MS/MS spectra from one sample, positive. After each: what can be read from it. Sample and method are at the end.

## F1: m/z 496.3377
productMz = 457.2293, h = 0.063; productMz = 455.2256, h = 0.070; productMz = 438.2012, h = 0.105; productMz = 437.1901, h = 0.068; productMz = 321.9489, h = 0.092; productMz = 314.0825, h = 0.063; productMz = 313.2697, h = 0.176; productMz = 303.1139, h = 0.079; productMz = 284.2598, h = 0.066, assignment = C17H34NO2+; productMz = 281.0146, h = 0.064; productMz = 187.1588, h = 0.065; productMz = 184.0730, h = 1.000; productMz = 183.9742, h = 0.093; productMz = 175.1890, h = 0.077; productMz = 134.0100, h = 0.072; productMz = 119.0848, h = 0.077, assignment = C9H11+; productMz = 104.1054, h = 0.068; productMz = 86.1038, h = 0.070.
Interpretation: The ion is C24H51NO7P+. Class: Glycerophospholipids. (p = 0.97). Retention 6.5 min.

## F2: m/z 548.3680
productMz = 548.3661, h = 0.274, assignment = C28H55NO7P+ (precursor); productMz = 475.2053, h = 0.153; productMz = 365.3047, h = 0.172, assignment = C23H41O3+; productMz = 343.2233, h = 0.162, assignment = C15H36O6P+; productMz = 341.3365, h = 0.124; productMz = 323.2304, h = 0.126; productMz = 320.2281, h = 0.114; productMz = 273.2573, h = 0.112, assignment = C20H33+; productMz = 246.9891, h = 0.107; productMz = 207.9994, h = 0.182, assignment = C5H7NO6P+; productMz = 185.0744, h = 0.105; productMz = 184.1029, h = 0.110; productMz = 184.0716, h = 1.000; productMz = 134.1019, h = 0.107; productMz = 133.0818, h = 0.129; productMz = 125.0006, h = 0.196, assignment = C2H6O4P+; productMz = 110.0204, h = 0.117; productMz = 104.1060, h = 0.541, assignment = C5H14NO+.
Interpretation: Lipid: LPC 20:2 (C28H54NO7P, [M+H]+). Retention 7.1 min.

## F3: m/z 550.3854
productMz = 550.3785, h = 0.273; productMz = 532.3751, h = 0.163, assignment = C28H55NO6P+ (loss of H2O); productMz = 341.3042, h = 0.125, assignment = C21H41O3+; productMz = 267.2253, h = 0.086; productMz = 257.9865, h = 0.083; productMz = 250.1852, h = 0.079; productMz = 248.1862, h = 0.092, assignment = C12H26NO4+; productMz = 248.1611, h = 0.079; productMz = 247.0038, h = 0.086; productMz = 205.0973, h = 0.094, assignment = C9H18O3P+; productMz = 195.1040, h = 0.079; productMz = 195.0540, h = 0.081; productMz = 195.0152, h = 0.079; productMz = 184.0741, h = 1.000; productMz = 126.0231, h = 0.104; productMz = 104.1070, h = 0.241, assignment = C5H14NO+; productMz = 102.0931, h = 0.081; productMz = 86.0956, h = 0.083, assignment = C5H12N+.
Interpretation: lysophosphatidylcholine; LPC 20:1; C28H56NO7P; [M+H]+. Retention 7.6 min.

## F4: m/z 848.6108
productMz = 846.6216, h = 0.193; productMz = 831.5839, h = 0.204, assignment = C49H84O8P+ (loss of NH3); productMz = 830.6069, h = 0.149, assignment = C49H85NO7P+ (loss of H2O); productMz = 794.5309, h = 0.189; productMz = 726.5631, h = 0.200; productMz = 725.5596, h = 0.156, assignment = C46H78O4P+; productMz = 666.4763, h = 0.176; productMz = 508.4958, h = 0.219; productMz = 507.4939, h = 0.387; productMz = 506.4902, h = 1.000, assignment = C33H64NO2+; productMz = 489.4831, h = 0.166; productMz = 488.4808, h = 0.151, assignment = C33H62NO+; productMz = 361.2652, h = 0.143; productMz = 264.2654, h = 0.164; productMz = 251.2544, h = 0.323; productMz = 250.2504, h = 0.847; productMz = 184.0726, h = 0.531; productMz = 93.0680, h = 0.166.
Interpretation: Level 4: C49H87NO8P+. Retention 10.0 min.

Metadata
Organism or sample type: Homo sapiens
Instrument: maXis
Preparation in this study: Sputum thawed, extracted with ethyl acetate/methanol or ethanol, diluted in methanol with ampicillin standard; UPLC Kinetex C18 column, 0.1% formic acid water/acetonitrile gradient, Bruker maXis impact qTOF.
Method: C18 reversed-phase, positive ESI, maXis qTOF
Material: sputum
Study: Cross Sectional CF Sputum Samples
Accession: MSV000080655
